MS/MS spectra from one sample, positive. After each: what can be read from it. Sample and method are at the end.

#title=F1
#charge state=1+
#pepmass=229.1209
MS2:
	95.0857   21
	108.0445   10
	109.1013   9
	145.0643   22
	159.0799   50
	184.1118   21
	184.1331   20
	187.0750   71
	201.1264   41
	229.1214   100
Ion formula C15H17O2+; adduct and structure open. Confidence 1.00. RT = 547 s.
Peak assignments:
  229.1214 = C15H17O2+ precursor
  201.1264 = C14H17O+ (loss of CO)
  187.0750 = C12H11O2+ (loss of C3H6)
  159.0799 = C11H11O+ (loss of C4H6O)
  145.0643 = C10H9O+ (loss of C5H8O)
  109.1013 = C8H13+ (loss of C7H4O2)
  95.0857 = C7H11+ (loss of C8H6O2)

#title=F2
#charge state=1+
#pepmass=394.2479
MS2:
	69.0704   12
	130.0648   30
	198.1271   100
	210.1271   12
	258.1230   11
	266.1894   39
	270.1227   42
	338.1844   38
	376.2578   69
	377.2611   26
C24H32N3O2+; most likely C24H31N3O2 as [M+H]+. No structure assigned. Likely class: Carboxylic acids and derivatives. Confidence 0.98. RT = 548 s.
Peak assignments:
  270.1227 = C15H16N3O2+ (loss of C9H16)
  266.1894 = C19H24N+ (loss of C5H8N2O2)
  258.1230 = C14H16N3O2+ (loss of C10H16)
  210.1271 = C15H16N+ (loss of C9H16N2O2)
  198.1271 = C14H16N+ (loss of C10H16N2O2)
  130.0648 = C9H8N+
  69.0704 = C5H9+
Candidates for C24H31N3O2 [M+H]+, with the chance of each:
  tardioxopiperazine A, C=CC(C)(C)c1[nH]c2ccc(CC=C(C)C)cc2c1CC1N=C(O)C(C)N=C1O 0.24
  C=CC(C)(C)c1[nH]c2c(CC=C(C)C)cccc2c1CC1NC(=O)C(C)NC1=O 0.20
  CC(C)=CCC12CC3C(=O)NC(C)C(=O)N3C1(CC=C(C)C)Nc1ccccc12 0.05
  CC(C)=CCN1c2ccccc2C2(CC=C(C)C)CC3C(=O)NC(C)C(=O)N3C12 0.04
  none of these 0.47

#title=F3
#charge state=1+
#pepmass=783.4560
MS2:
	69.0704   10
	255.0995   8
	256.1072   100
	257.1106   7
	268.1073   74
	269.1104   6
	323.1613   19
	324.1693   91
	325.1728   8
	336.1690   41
Ion formula C48H59N6O4+; adduct and structure open. Confidence 0.98. RT = 553 s.
Peak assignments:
  323.1613 = C17H19N6O+
  268.1073 = C15H14N3O2+
  256.1072 = C14H14N3O2+
  255.0995 = C12H11N6O+
  69.0704 = C5H9+
Candidates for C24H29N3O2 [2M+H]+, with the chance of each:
  Neoechinulin D, C=CC(C)(C)c1[nH]c2cc(CC=C(C)C)ccc2c1C=C1N=C(O)C(C)N=C1O 0.18
  isoechinulin A, C=CC(C)(C)c1[nH]c2ccc(CC=C(C)C)cc2c1C=C1NC(=O)C(C)NC1=O 0.14
  variecolorin G, C=CC(C)(C)c1[nH]c2c(CC=C(C)C)cccc2c1C=C1N=C(O)C(C)N=C1O 0.03
  none of these 0.65

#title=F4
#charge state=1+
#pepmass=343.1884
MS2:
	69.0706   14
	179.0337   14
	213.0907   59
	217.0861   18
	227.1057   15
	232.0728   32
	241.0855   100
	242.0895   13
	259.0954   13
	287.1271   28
C21H27O4+; most likely C21H26O4 as [M+H]+. No structure assigned. Confidence 0.93. RT = 555 s.
Peak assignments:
  287.1271 = C17H19O4+ (loss of C4H8)
  259.0954 = C15H15O4+ (loss of C6H12)
  241.0855 = C15H13O3+ (loss of C6H14O)
  232.0728 = C13H12O4+•
  227.1057 = C15H15O2+ (loss of C6H12O2)
  217.0861 = C13H13O3+ (loss of C8H14O)
  213.0907 = C14H13O2+ (loss of C7H14O2)
  179.0337 = C9H7O4+ (loss of C12H20)
  69.0706 = C5H9+

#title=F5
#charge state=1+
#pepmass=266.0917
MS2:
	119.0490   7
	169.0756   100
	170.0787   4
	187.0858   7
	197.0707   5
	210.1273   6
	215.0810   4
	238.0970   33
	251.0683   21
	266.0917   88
Ion formula C15H12N3O2+; adduct and structure open. May be an in-source fragment. Confidence 0.97. RT = 555 s.
Peak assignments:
  266.0917 = C15H12N3O2+ precursor
  251.0683 = C14H9N3O2+•
  238.0970 = C14H12N3O+ (loss of CO)
  197.0707 = C12H9N2O+ (loss of C3H3NO)
  169.0756 = C11H9N2+ (loss of C4H3NO2)
  119.0490 = C8H7O+ (loss of C7H5N3O)

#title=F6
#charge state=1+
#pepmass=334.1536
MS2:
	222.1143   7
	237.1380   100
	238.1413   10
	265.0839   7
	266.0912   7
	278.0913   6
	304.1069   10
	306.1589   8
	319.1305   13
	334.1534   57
Ion formula C20H20N3O2+; adduct and structure open. May be an in-source fragment. Confidence 0.97. RT = 557 s.
Peak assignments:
  334.1534 = C20H20N3O2+ precursor
  319.1305 = C19H17N3O2+•
  306.1589 = C19H20N3O+ (loss of CO)
  304.1069 = C18H14N3O2+ (loss of C2H6)
  278.0913 = C16H12N3O2+ (loss of C4H8)
  266.0912 = C15H12N3O2+ (loss of C5H8)
  237.1380 = C16H17N2+ (loss of C4H3NO2)

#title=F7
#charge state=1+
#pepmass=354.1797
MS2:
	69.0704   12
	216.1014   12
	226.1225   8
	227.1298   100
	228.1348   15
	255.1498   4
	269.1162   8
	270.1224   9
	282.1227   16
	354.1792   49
Best ion formula, uncertain: C20H24N3O3+. Confidence 0.51. RT = 561 s.
Peak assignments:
  354.1792 = C20H24N3O3+ precursor
  282.1227 = C16H16N3O2+ (loss of C4H8O)
  269.1162 = C17H17O3+ (loss of C3H7N3)
  255.1498 = C16H19N2O+ (loss of C4H5NO2)
  227.1298 = C15H17NO+•
  226.1225 = C15H16NO+ (loss of C5H8N2O2)
  216.1014 = C13H14NO2+ (loss of C7H10N2O)
  69.0704 = C5H9+

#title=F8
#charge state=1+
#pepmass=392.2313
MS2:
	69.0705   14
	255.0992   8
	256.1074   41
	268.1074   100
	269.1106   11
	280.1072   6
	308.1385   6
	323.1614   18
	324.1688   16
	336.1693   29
C24H30N3O2+; most likely C24H29N3O2 as [M+H]+. No structure assigned. Likely class: Carboxylic acids and derivatives. Confidence 0.97. RT = 562 s.
Peak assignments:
  336.1693 = C20H22N3O2+ (loss of C4H8)
  323.1614 = C19H21N3O2+•
  308.1385 = C18H18N3O2+ (loss of C6H12)
  280.1072 = C16H14N3O2+ (loss of C8H16)
  268.1074 = C15H14N3O2+ (loss of C9H16)
  256.1074 = C14H14N3O2+ (loss of C10H16)
  69.0705 = C5H9+
Candidates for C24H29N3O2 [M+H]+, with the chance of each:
  isoechinulin A, C=CC(C)(C)c1[nH]c2ccc(CC=C(C)C)cc2c1C=C1NC(=O)C(C)NC1=O 0.10
  Neoechinulin D, C=CC(C)(C)c1[nH]c2cc(CC=C(C)C)ccc2c1C=C1N=C(O)C(C)N=C1O 0.04
  none of these 0.86

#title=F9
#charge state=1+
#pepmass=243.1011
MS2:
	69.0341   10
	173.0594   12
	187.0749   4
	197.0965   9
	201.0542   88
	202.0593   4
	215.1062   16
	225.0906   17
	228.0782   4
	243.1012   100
Ion formula C15H15O3+; adduct and structure open. Confidence 1.00. RT = 564 s.
Peak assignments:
  243.1012 = C15H15O3+ precursor
  225.0906 = C15H13O2+ (loss of H2O)
  215.1062 = C14H15O2+ (loss of CO)
  201.0542 = C12H9O3+ (loss of C3H6)
  197.0965 = C14H13O+ (loss of CH2O2)
  187.0749 = C12H11O2+ (loss of C3H4O)
  173.0594 = C11H9O2+ (loss of C4H6O)
  69.0341 = C4H5O+ (loss of C11H10O2)

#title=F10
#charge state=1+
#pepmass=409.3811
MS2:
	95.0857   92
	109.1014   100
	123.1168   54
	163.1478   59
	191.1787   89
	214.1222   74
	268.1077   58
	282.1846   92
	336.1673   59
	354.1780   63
Ion formula C30H49+; adduct and structure open. Confidence 0.95. RT = 565 s.
Peak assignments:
  191.1787 = C14H23+
  163.1478 = C12H19+
  123.1168 = C9H15+
  109.1014 = C8H13+
  95.0857 = C7H11+

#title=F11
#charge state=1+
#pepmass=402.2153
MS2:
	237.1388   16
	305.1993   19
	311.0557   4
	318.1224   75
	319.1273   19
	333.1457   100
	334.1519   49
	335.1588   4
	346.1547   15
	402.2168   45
C25H28N3O2+; most likely C25H27N3O2 as [M+H]+. No structure assigned. Confidence 0.95. RT = 580 s.
Peak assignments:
  402.2168 = C25H28N3O2+ precursor
  346.1547 = C21H20N3O2+ (loss of C4H8)
  333.1457 = C20H19N3O2+•
  318.1224 = C19H16N3O2+ (loss of C6H12)
  237.1388 = C16H17N2+ (loss of C9H11NO2)

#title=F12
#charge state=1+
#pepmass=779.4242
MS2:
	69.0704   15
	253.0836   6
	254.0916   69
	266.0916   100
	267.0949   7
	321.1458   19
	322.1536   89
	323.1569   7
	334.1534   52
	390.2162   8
Ion formula C48H55N6O4+; adduct and structure open. Likely class: Indoles and derivatives. Confidence 0.98. RT = 583 s.
Peak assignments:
  334.1534 = C18H18N6O+•
  321.1458 = C17H17N6O+
  266.0916 = C15H12N3O2+
  254.0916 = C14H12N3O2+
  253.0836 = C12H9N6O+
  69.0704 = C5H9+
Candidates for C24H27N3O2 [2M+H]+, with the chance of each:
  C=CC(C)(C)c1[nH]c2cc(CC=C(C)C)ccc2c1C=c1nc(O)c(=C)nc1O 0.21
  C=CC(C)(C)c1[nH]c2ccc(CC=C(C)C)cc2c1C=c1nc(O)c(=C)[nH]c1=O 0.07
  C=CC(C)(C)c1[nH]c2c(CC=C(C)C)cccc2c1C=c1nc(O)c(=C)[nH]c1=O 0.06
  none of these 0.66

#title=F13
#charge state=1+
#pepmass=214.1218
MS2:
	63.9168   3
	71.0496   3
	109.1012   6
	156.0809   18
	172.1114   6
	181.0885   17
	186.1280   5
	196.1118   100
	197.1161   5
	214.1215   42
Ion formula C14H16NO+; adduct and structure open. Confidence 1.00. RT = 586 s.
Peak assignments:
  214.1215 = C14H16NO+ precursor
  196.1118 = C14H14N+ (loss of H2O)
  186.1280 = C13H16N+ (loss of CO)
  181.0885 = C13H11N+•
  172.1114 = C12H14N+ (loss of C2H2O)
  156.0809 = C11H10N+ (loss of C3H6O)
  109.1012 = C8H13+ (loss of C6H3NO)

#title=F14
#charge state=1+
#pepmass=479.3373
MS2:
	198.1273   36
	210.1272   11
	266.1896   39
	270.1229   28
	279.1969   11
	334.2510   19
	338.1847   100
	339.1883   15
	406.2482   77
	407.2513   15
C29H43N4O2+; most likely C29H39N3O2 as [M+NH4]+. No structure assigned. Confidence 0.94. RT = 588 s.
Peak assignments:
  406.2482 = C25H32N3O2+ (loss of C4H11N)
  338.1847 = C20H24N3O2+ (loss of C9H19N)
  279.1969 = C20H25N+•
  270.1229 = C15H16N3O2+
  266.1896 = C19H24N+
  210.1272 = C15H16N+
  198.1273 = C14H16N+
Candidates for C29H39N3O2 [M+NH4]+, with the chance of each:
  echinulin, C=CC(C)(C)c1[nH]c2c(CC=C(C)C)cc(CC=C(C)C)cc2c1CC1N=C(O)C(C)N=C1O 0.16
  none of these 0.84

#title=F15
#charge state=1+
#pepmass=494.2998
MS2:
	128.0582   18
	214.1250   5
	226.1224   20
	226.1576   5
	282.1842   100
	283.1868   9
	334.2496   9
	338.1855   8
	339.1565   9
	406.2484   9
C29H40N3O4+; most likely C29H39N3O4 as [M+H]+. No structure assigned. Confidence 0.93. RT = 590 s.
Peak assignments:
  406.2484 = C25H32N3O2+ (loss of C4H8O2)
  338.1855 = C20H24N3O2+ (loss of C9H16O2)
  334.2496 = C19H32N3O2+ (loss of C10H8O2)
  282.1842 = C19H24NO+
  226.1224 = C15H16NO+
Candidates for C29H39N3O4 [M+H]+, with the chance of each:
  C=CC(C)(C)C(=O)Nc1c(CC=C(C)C)cc(CC=C(C)C)cc1C(=O)CC1NC(=O)C(C)NC1=O 0.16
  none of these 0.84

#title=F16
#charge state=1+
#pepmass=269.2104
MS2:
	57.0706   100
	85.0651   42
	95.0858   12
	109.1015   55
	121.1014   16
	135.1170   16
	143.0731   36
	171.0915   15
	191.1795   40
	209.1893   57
Ion formula C16H29O3+; adduct and structure open. Confidence 0.99. RT = 595 s.
Peak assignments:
  209.1893 = C14H25O+ (loss of C2H4O2)
  191.1795 = C14H23+ (loss of C2H6O3)
  135.1170 = C10H15+ (loss of C6H14O3)
  121.1014 = C9H13+ (loss of C7H16O3)
  109.1015 = C8H13+ (loss of C8H16O3)
  95.0858 = C7H11+ (loss of C9H18O3)
  85.0651 = C5H9O+ (loss of C11H20O2)
  57.0706 = C4H9+

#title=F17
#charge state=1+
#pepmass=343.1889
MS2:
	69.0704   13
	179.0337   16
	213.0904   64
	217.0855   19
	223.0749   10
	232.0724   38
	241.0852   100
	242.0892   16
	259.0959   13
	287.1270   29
C21H27O4+; most likely C21H26O4 as [M+H]+. No structure assigned. Confidence 0.93. RT = 599 s.
Peak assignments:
  287.1270 = C17H19O4+ (loss of C4H8)
  259.0959 = C15H15O4+ (loss of C6H12)
  241.0852 = C15H13O3+ (loss of C6H14O)
  232.0724 = C13H12O4+•
  217.0855 = C13H13O3+ (loss of C8H14O)
  213.0904 = C14H13O2+ (loss of C7H14O2)
  179.0337 = C9H7O4+ (loss of C12H20)
  69.0704 = C5H9+

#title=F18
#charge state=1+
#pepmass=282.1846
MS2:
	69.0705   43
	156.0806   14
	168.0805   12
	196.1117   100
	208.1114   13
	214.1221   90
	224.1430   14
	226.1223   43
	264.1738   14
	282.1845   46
C19H24NO+; most likely C19H23NO as [M+H]+. No structure assigned. Confidence 0.94. RT = 601 s.
Peak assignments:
  282.1845 = C19H24NO+ precursor
  264.1738 = C19H22N+ (loss of H2O)
  226.1223 = C15H16NO+ (loss of C4H8)
  224.1430 = C16H18N+ (loss of C3H6O)
  214.1221 = C14H16NO+ (loss of C5H8)
  208.1114 = C15H14N+ (loss of C4H10O)
  196.1117 = C14H14N+ (loss of C5H10O)
  168.0805 = C12H10N+ (loss of C7H14O)
  156.0806 = C11H10N+ (loss of C8H14O)
  69.0705 = C5H9+
Candidates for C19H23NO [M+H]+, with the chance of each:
  C=CC(C)(C)c1[nH]c2cc(CC=C(C)C)ccc2c1C=O 0.24
  C=CC(C)(C)c1[nH]c2ccc(CC=C(C)C)cc2c1C=O 0.22
  CC(C)=CCC(C)(C=C(C)C=O)c1ccc(C)c(C#N)c1 0.04
  none of these 0.50

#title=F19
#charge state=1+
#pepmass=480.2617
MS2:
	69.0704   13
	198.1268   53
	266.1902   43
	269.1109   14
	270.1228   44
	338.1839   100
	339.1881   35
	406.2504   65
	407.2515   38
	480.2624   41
C29H35N3NaO2+; most likely C29H35N3O2 as [M+Na]+. No structure assigned. Likely class: Indoles and derivatives. Another ion of the same compound would help confirm this. Confidence 0.92. RT = 612 s.
Peak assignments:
  480.2624 = C29H35N3NaO2+ precursor
  338.1839 = C18H25N3NaO2+ (loss of C11H10)
  270.1228 = C15H16N3O2+
  266.1902 = C19H24N+
  198.1268 = C14H16N+
  69.0704 = C5H9+

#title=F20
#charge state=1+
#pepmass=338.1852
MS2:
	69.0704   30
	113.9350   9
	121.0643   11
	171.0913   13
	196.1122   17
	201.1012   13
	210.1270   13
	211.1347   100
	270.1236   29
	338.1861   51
Best ion formula, uncertain: C20H24N3O2+. Confidence 0.82. RT = 620 s.
Peak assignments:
  338.1861 = C20H24N3O2+ precursor
  270.1236 = C15H16N3O2+ (loss of C5H8)
  211.1347 = C15H17N+•
  210.1270 = C15H16N+ (loss of C5H8N2O2)
  201.1012 = C12H13N2O+ (loss of C8H11NO)
  196.1122 = C14H14N+ (loss of C6H10N2O2)
  171.0913 = C11H11N2+ (loss of C9H13NO2)
  121.0643 = C8H9O+
  69.0704 = C5H9+

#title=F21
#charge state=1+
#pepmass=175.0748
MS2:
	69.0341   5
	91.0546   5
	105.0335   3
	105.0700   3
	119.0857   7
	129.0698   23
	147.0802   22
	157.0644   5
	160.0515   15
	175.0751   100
Ion formula C11H11O2+; adduct and structure open. Confidence 1.00. RT = 638 s.
Peak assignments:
  175.0751 = C11H11O2+ precursor
  160.0515 = C10H8O2+•
  157.0644 = C11H9O+ (loss of H2O)
  147.0802 = C10H11O+ (loss of CO)
  129.0698 = C10H9+ (loss of CH2O2)
  119.0857 = C9H11+ (loss of C2O2)
  105.0700 = C8H9+ (loss of C3H2O2)
  105.0335 = C7H5O+ (loss of C4H6O)
  91.0546 = C7H7+ (loss of C4H4O2)
  69.0341 = C4H5O+ (loss of C7H6O)

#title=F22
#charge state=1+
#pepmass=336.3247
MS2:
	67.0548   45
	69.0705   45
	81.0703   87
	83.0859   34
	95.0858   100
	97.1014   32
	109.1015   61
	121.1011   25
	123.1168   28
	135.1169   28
Ion formula C22H42NO+; adduct and structure open. Confidence 0.97. RT = 650 s.
Peak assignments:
  135.1169 = C10H15+
  123.1168 = C9H15+
  121.1011 = C9H13+
  109.1015 = C8H13+
  97.1014 = C7H13+
  95.0858 = C7H11+
  83.0859 = C6H11+
  81.0703 = C6H9+
  69.0705 = C5H9+
  67.0548 = C5H7+

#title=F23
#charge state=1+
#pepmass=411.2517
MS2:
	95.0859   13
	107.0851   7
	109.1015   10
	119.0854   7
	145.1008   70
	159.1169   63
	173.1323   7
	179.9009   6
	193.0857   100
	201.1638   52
Best ion formula, uncertain: C26H35O4+. Confidence 0.68. RT = 652 s.
Peak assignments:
  201.1638 = C15H21+
  193.0857 = C11H13O3+
  173.1323 = C13H17+
  159.1169 = C12H15+
  145.1008 = C11H13+
  119.0854 = C9H11+
  109.1015 = C8H13+
  107.0851 = C8H11+
  95.0859 = C7H11+

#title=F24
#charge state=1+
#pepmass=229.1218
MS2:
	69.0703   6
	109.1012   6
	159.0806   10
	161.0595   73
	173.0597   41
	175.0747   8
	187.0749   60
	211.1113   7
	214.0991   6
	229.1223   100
Ion formula C15H17O2+; adduct and structure open. Confidence 1.00. RT = 664 s.
Peak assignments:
  229.1223 = C15H17O2+ precursor
  211.1113 = C15H15O+ (loss of H2O)
  187.0749 = C12H11O2+ (loss of C3H6)
  175.0747 = C11H11O2+ (loss of C4H6)
  173.0597 = C11H9O2+ (loss of C4H8)
  161.0595 = C10H9O2+ (loss of C5H8)
  159.0806 = C11H11O+ (loss of C4H6O)
  109.1012 = C8H13+ (loss of C7H4O2)
  69.0703 = C5H9+ (loss of C10H8O2)

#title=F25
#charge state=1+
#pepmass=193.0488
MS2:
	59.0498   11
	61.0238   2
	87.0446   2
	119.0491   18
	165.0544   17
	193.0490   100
Ion formula C10H9O4+; adduct and structure open. Confidence 0.99. RT = 666 s.
Peak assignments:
  193.0490 = C10H9O4+ precursor
  165.0544 = C9H9O3+ (loss of CO)
  119.0491 = C8H7O+ (loss of C2H2O3)

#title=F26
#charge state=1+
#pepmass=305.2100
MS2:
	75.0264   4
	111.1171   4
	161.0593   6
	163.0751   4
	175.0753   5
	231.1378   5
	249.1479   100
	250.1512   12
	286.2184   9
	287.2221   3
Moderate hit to Flavoglaucin, CCCCCCCc1c(O)cc(CC=C(C)C)c(O)c1C=O; C19H28O3 as [M+H]+. The formula is firmer than the structure. Could also be CCCC=CCCc1c(O)cc(CCC(C)C)c(O)c1C=O. Class: Prenol lipids. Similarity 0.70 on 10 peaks. RT = 707 s.
Peak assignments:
  249.1479 = C15H21O3+ (loss of C4H8)
  231.1378 = C15H19O2+ (loss of C4H10O)
  175.0753 = C11H11O2+ (loss of C8H18O)
  163.0751 = C10H11O2+ (loss of C9H18O)
  161.0593 = C10H9O2+ (loss of C9H20O)

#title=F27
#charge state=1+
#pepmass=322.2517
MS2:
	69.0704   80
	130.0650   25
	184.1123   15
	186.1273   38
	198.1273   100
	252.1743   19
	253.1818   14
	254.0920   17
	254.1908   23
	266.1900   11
C23H32N+; most likely C23H31N as [M+H]+. No structure assigned. Confidence 0.94. RT = 708 s.
Peak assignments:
  266.1900 = C19H24N+ (loss of C4H8)
  254.1908 = C18H24N+ (loss of C5H8)
  253.1818 = C18H23N+•
  252.1743 = C18H22N+ (loss of C5H10)
  198.1273 = C14H16N+ (loss of C9H16)
  186.1273 = C13H16N+ (loss of C10H16)
  184.1123 = C13H14N+ (loss of C10H18)
  130.0650 = C9H8N+ (loss of C14H24)
  69.0704 = C5H9+
Candidates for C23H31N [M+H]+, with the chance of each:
  C=CC(C)(C)c1cc2cc(CC=C(C)C)cc(CC=C(C)C)c2[nH]1 0.16
  CC(C)=CCCC(C)=CCc1c[nH]c2cc(CC=C(C)C)ccc12 (in silico) 0.04
  CC(C)=CCCC(C)=CCc1c[nH]c2ccc(CC=C(C)C)cc12 (in silico) 0.04
  none of these 0.76

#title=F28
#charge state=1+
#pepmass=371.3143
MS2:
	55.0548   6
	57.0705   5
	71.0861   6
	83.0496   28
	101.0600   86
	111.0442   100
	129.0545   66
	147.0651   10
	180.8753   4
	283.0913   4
Neutral formula C22H42O4 ([M+H]+); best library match Di(2-ethylhexyl) adipate, SMILES CCCCC(CC)COC(=O)CCCCC(=O)OCC(CC)CCCC. (Lipids and lipid-like molecules / Fatty Acyls). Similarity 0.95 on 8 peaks. RT = 751 s.
Peak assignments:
  147.0651 = C6H11O4+
  129.0545 = C6H9O3+
  111.0442 = C6H7O2+
  101.0600 = C5H9O2+
  83.0496 = C5H7O+
  71.0861 = C5H11+
  57.0705 = C4H9+
  55.0548 = C4H7+

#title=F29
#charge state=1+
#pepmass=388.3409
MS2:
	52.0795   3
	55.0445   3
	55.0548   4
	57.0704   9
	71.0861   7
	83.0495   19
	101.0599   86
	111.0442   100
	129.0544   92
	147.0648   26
Ion formula C22H46NO4+; adduct and structure open. Confidence 1.00. RT = 751 s.
Peak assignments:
  147.0648 = C6H11O4+
  129.0544 = C6H9O3+
  111.0442 = C6H7O2+
  101.0599 = C5H9O2+
  83.0495 = C5H7O+
  71.0861 = C5H11+
  57.0704 = C4H9+
  55.0548 = C4H7+

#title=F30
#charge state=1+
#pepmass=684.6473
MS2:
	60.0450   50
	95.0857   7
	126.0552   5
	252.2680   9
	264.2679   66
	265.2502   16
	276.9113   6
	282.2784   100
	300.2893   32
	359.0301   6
Ion formula C42H86NO5+; adduct and structure open. Confidence 1.00. RT = 839 s.
Peak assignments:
  300.2893 = C18H38NO2+
  282.2784 = C18H36NO+
  264.2679 = C18H34N+
  252.2680 = C17H34N+
  126.0552 = C6H8NO2+
  95.0857 = C7H11+
  60.0450 = C2H6NO+

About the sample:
The study covers: Bacteria, Fungi
Acquired on: Q Exactive Plus
Preparation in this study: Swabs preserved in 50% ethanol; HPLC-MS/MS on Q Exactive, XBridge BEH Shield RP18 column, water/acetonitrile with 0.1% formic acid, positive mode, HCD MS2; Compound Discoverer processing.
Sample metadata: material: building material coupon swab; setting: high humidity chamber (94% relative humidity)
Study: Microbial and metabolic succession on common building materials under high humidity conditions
Tags: metabolomics, built environment
